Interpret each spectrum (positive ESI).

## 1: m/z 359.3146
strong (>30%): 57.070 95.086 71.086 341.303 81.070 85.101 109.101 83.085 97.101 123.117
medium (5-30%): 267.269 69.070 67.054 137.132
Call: C21H43O4+; most likely C21H42O4 as [M+H]+. No structure assigned. (p = 0.98). Eluted at 0.1 min.
Fragment ions: 267.269 = C18H35O+ loss of C3H8O3 | 137.132 = C10H17+ | 123.117 = C9H15+ | 109.101 = C8H13+ | 97.101 = C7H13+ | 95.086 = C7H11+ | 85.101 = C6H13+ | 83.085 = C6H11+ | 81.070 = C6H9+ | 71.086 = C5H11+ | 69.070 = C5H9+ | 67.054 = C5H7+ | 57.070 = C4H9+

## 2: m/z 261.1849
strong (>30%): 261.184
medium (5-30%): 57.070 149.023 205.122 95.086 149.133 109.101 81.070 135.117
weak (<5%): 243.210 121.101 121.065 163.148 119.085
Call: Composition C17H25O2+; not identified further. (p = 0.98). Eluted at 0.2 min.
Fragment ions: 261.184 = C17H25O2+ (precursor) | 205.122 = C13H17O2+ loss of C4H8 | 163.148 = C12H19+ loss of C5H6O2 | 149.133 = C11H17+ loss of C6H8O2 | 135.117 = C10H15+ loss of C7H10O2 | 121.065 = C8H9O+ loss of C9H16O | 119.085 = C9H11+ loss of C8H14O2 | 109.101 = C8H13+ loss of C9H12O2 | 95.086 = C7H11+ loss of C10H14O2 | 81.070 = C6H9+ loss of C11H16O2 | 57.070 = C4H9+

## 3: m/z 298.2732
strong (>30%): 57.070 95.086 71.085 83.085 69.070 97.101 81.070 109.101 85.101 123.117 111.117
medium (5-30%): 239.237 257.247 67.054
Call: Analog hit: FA 18:1 amide | [M+H]+ | delta +15.9949 | +O. Likely C18H35NO2, observed as [M+H]+. The scaffold is a hypothesis. Eluted at 0.2 min.
Fragment ions: 123.117 = C9H15+ loss of C9H21NO2 | 111.117 = C8H15+ loss of C10H21NO2 | 109.101 = C8H13+ loss of C10H23NO2 | 97.101 = C7H13+ | 95.086 = C7H11+ | 85.101 = C6H13+ | 83.085 = C6H11+ | 81.070 = C6H9+ | 71.085 = C5H11+ | 69.070 = C5H9+ | 67.054 = C5H7+ | 57.070 = C4H9+

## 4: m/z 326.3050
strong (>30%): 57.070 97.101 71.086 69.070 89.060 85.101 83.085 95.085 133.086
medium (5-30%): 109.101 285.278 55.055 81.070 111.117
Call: Composition C20H40NO2+; not identified further. (p = 0.99). Eluted at 0.2 min.
Fragment ions: 285.278 = C18H37O2+ loss of C2H3N | 111.117 = C8H15+ | 109.101 = C8H13+ | 97.101 = C7H13+ | 95.085 = C7H11+ | 85.101 = C6H13+ | 83.085 = C6H11+ | 81.070 = C6H9+ | 71.086 = C5H11+ | 69.070 = C5H9+ | 57.070 = C4H9+ | 55.055 = C4H7+

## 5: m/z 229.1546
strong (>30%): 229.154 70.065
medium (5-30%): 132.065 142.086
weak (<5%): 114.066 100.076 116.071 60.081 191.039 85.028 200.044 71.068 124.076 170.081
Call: Composition C11H21N2O3+; not identified further. (p = 0.99). Eluted at 0.3 min.
Structure candidates for C11H20N2O3 [M]+, most likely first: Tmap, CC(C(=O)N1CCCC1C(=O)[O-])[N+](C)(C)C 0.30 | something else 0.70
Fragment ions: 229.154 = C11H21N2O3+ (precursor) | 142.086 = C7H12NO2+ loss of C4H9NO | 132.065 = C5H10NO3+ loss of C6H11N | 100.076 = C5H10NO+ loss of C6H11NO2 | 70.065 = C4H8N+ loss of C7H13NO3

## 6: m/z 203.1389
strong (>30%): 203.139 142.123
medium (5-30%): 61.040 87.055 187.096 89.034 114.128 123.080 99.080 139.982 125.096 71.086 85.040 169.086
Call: Tentative composition C9H19N2O3+. (p = 0.81). Eluted at 2.3 min.
Fragment ions: 203.139 = C9H19N2O3+ (precursor) | 142.123 = C8H16NO+ loss of CH3NO2 | 125.096 = C8H13O+ loss of CH6N2O2 | 123.080 = C8H11O+ loss of CH8N2O2 | 114.128 = C7H16N+ loss of C2H3NO3 | 99.080 = C6H11O+ loss of C3H8N2O2 | 89.034 = C2H5N2O2+ loss of C7H14O | 87.055 = C3H7N2O+ loss of C6H12O2 | 85.040 = C3H5N2O+ loss of C6H14O2 | 71.086 = C5H11+ loss of C4H8N2O3

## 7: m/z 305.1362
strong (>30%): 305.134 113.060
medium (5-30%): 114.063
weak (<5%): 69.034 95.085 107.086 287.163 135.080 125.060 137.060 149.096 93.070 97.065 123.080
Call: C15H22NaO5+; most likely C15H22O5 as [M+Na]+. No structure assigned. (p = 0.90). Eluted at 3.7 min.
Fragment ions: 305.134 = C15H22NaO5+ (precursor) | 113.060 = C6H9O2+ loss of C9H13NaO3 | 69.034 = C4H5O+

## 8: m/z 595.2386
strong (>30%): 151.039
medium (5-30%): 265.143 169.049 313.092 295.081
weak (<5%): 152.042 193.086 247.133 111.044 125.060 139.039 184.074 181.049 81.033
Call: Tentative composition C29H39O13+. (p = 0.81). Eluted at 3.8 min.
Fragment ions: 313.092 = C14H17O8+ | 295.081 = C14H15O7+ | 265.143 = C15H21O4+ | 247.133 = C15H19O3+ | 193.086 = C11H13O3+ | 169.049 = C8H9O4+ | 151.039 = C8H7O3+

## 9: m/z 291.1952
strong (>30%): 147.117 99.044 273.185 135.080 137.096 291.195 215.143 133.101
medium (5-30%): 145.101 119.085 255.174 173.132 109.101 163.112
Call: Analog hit: androstanedione | CC12CCC3C(CCC4CC(=O)CCC43C)C1CCC2=O | [M+H]+ | delta +1.9793 | +O -CH2. Formula C18H26O3, [M+H]+. The link is tentative. Eluted at 4.0 min.
Fragment ions: 291.195 = C18H27O3+ (precursor) | 273.185 = C18H25O2+ loss of H2O | 255.174 = C18H23O+ loss of 2 H2O | 215.143 = C15H19O+ loss of C3H8O2 | 173.132 = C13H17+ loss of C5H10O3 | 163.112 = C11H15O+ loss of C7H12O2 | 147.117 = C11H15+ loss of C7H12O3 | 145.101 = C11H13+ loss of C7H14O3 | 137.096 = C9H13O+ loss of C9H14O2 | 135.080 = C9H11O+ loss of C9H16O2 | 133.101 = C10H13+ loss of C8H14O3 | 119.085 = C9H11+ loss of C9H16O3 | 109.101 = C8H13+ loss of C10H14O3 | 99.044 = C5H7O2+ loss of C13H20O

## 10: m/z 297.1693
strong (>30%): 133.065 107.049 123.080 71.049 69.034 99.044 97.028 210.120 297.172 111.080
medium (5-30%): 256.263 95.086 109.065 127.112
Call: Composition C16H25O5+; not identified further. (p = 0.98). Eluted at 4.2 min.
Fragment ions: 297.172 = C16H25O5+ (precursor) | 133.065 = C9H9O+ loss of C7H16O4 | 127.112 = C8H15O+ loss of C8H10O4 | 123.080 = C8H11O+ loss of C8H14O4 | 111.080 = C7H11O+ loss of C9H14O4 | 109.065 = C7H9O+ loss of C9H16O4 | 107.049 = C7H7O+ loss of C9H18O4 | 99.044 = C5H7O2+ loss of C11H18O3 | 97.028 = C5H5O2+ | 95.086 = C7H11+ | 71.049 = C4H7O+ | 69.034 = C4H5O+

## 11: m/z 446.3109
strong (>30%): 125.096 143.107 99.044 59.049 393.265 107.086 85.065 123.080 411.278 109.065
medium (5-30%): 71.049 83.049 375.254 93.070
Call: C23H44NO7+; most likely C23H40O7 as [M+NH4]+. No structure assigned. (p = 0.92). Eluted at 4.5 min.
Fragment ions: 375.254 = C23H35O4+ loss of H9NO3 | 143.107 = C8H15O2+ | 125.096 = C8H13O+ | 123.080 = C8H11O+ | 109.065 = C7H9O+ | 107.086 = C8H11+ | 99.044 = C5H7O2+ | 93.070 = C7H9+ | 85.065 = C5H9O+ | 83.049 = C5H7O+ | 71.049 = C4H7O+ | 59.049 = C3H7O+

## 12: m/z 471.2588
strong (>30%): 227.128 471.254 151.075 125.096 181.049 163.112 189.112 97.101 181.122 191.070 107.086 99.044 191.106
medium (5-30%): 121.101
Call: No annotation. Eluted at 4.9 min.

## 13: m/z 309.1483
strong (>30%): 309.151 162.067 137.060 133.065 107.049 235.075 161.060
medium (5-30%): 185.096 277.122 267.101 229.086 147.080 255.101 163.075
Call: Not annotated. Eluted at 5.3 min.

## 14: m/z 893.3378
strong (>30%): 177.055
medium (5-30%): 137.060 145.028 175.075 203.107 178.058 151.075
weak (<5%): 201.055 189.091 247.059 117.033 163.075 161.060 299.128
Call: Composition C50H53O15+; not identified further. (p = 0.94). Eluted at 5.5 min.
Fragment ions: 203.107 = C13H15O2+ | 201.055 = C12H9O3+ | 177.055 = C10H9O3+ | 175.075 = C11H11O2+ | 151.075 = C9H11O2+ | 145.028 = C9H5O2+ | 137.060 = C8H9O2+

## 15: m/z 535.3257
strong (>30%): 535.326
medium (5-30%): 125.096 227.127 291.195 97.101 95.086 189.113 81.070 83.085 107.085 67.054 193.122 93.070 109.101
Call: Precursor ion composition C30H47O8+; no structure assigned. Eluted at 6.3 min.
Fragment ions: 535.326 = C30H47O8+ (precursor) | 291.195 = C18H27O3+ | 227.127 = C12H19O4+ | 193.122 = C12H17O2+ | 189.113 = C9H17O4+ | 125.096 = C8H13O+ | 109.101 = C8H13+ | 107.085 = C8H11+ | 97.101 = C7H13+ | 95.086 = C7H11+ | 93.070 = C7H9+ | 83.085 = C6H11+ | 81.070 = C6H9+ | 67.054 = C5H7+

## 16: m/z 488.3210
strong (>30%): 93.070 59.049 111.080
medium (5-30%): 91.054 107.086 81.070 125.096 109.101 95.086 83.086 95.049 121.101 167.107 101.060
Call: Formula C25H42O8 ([M+NH4]+), rings plus double bonds: 5. No structure assigned. Eluted at 6.4 min.
Fragment ions: 167.107 = C10H15O2+ | 125.096 = C8H13O+ | 111.080 = C7H11O+ | 109.101 = C8H13+ | 107.086 = C8H11+ | 101.060 = C5H9O2+ | 95.086 = C7H11+ | 95.049 = C6H7O+ | 93.070 = C7H9+ | 91.054 = C7H7+ | 83.086 = C6H11+ | 81.070 = C6H9+ | 59.049 = C3H7O+

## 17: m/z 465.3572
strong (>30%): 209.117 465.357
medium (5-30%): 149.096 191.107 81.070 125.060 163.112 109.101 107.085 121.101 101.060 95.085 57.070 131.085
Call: Formula only (level 4): ion C28H49O5+; adduct uncertain. Eluted at 8.9 min.
Fragment ions: 465.357 = C28H49O5+ (precursor) | 209.117 = C12H17O3+ | 191.107 = C12H15O2+ | 163.112 = C11H15O+ | 149.096 = C10H13O+ | 131.085 = C10H11+ | 125.060 = C7H9O2+ | 109.101 = C8H13+ | 107.085 = C8H11+ | 101.060 = C5H9O2+ | 95.085 = C7H11+ | 81.070 = C6H9+ | 57.070 = C4H9+

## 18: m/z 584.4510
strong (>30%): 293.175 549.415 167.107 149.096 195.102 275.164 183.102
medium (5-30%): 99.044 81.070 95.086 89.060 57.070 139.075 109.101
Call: Tentative composition C33H62NO7+. (p = 0.58). Eluted at 9.3 min.
Fragment ions: 549.415 = C33H57O6+ loss of H2O + NH3 | 293.175 = C17H25O4+ | 275.164 = C17H23O3+ | 195.102 = C11H15O3+ | 183.102 = C10H15O3+ | 167.107 = C10H15O2+ | 149.096 = C10H13O+ | 139.075 = C8H11O2+ | 109.101 = C8H13+ | 99.044 = C5H7O2+ | 95.086 = C7H11+ | 81.070 = C6H9+ | 57.070 = C4H9+

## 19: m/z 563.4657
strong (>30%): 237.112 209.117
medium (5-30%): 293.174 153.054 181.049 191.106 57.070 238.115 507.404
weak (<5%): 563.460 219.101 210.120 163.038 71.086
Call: C35H63O5+; most likely C35H62O5 as [M+H]+. No structure assigned. (p = 0.96). Eluted at 11.0 min.
Fragment ions: 563.460 = C35H63O5+ (precursor) | 507.404 = C31H55O5+ loss of C4H8 | 293.174 = C17H25O4+ | 237.112 = C13H17O4+ | 209.117 = C12H17O3+ | 191.106 = C12H15O2+ | 181.049 = C9H9O4+ | 153.054 = C8H9O3+ | 57.070 = C4H9+

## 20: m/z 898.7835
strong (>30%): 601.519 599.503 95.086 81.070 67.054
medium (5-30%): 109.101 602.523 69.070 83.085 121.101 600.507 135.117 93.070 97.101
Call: triacylglycerol; TG 54:5; C57H100O6; [M+NH4]+. Eluted at 11.9 min.
Fragment ions: 601.519 = C39H69O4+ | 599.503 = C39H67O4+ | 135.117 = C10H15+ | 109.101 = C8H13+ | 97.101 = C7H13+ | 95.086 = C7H11+ | 93.070 = C7H9+ | 83.085 = C6H11+ | 81.070 = C6H9+ | 69.070 = C5H9+ | 67.054 = C5H7+

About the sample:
Source given for the study: built environment
MS platform: Q Exactive
Preparation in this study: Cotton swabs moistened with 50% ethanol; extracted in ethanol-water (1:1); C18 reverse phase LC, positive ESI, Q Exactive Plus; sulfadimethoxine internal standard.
Sample metadata: surface location: water_fountain; method: C18 positive ESI Q Exactive Plus; setting: office building; material: metal surface swab; extract: 50% ethanol
Title: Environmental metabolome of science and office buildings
Tags: built environment
MassIVE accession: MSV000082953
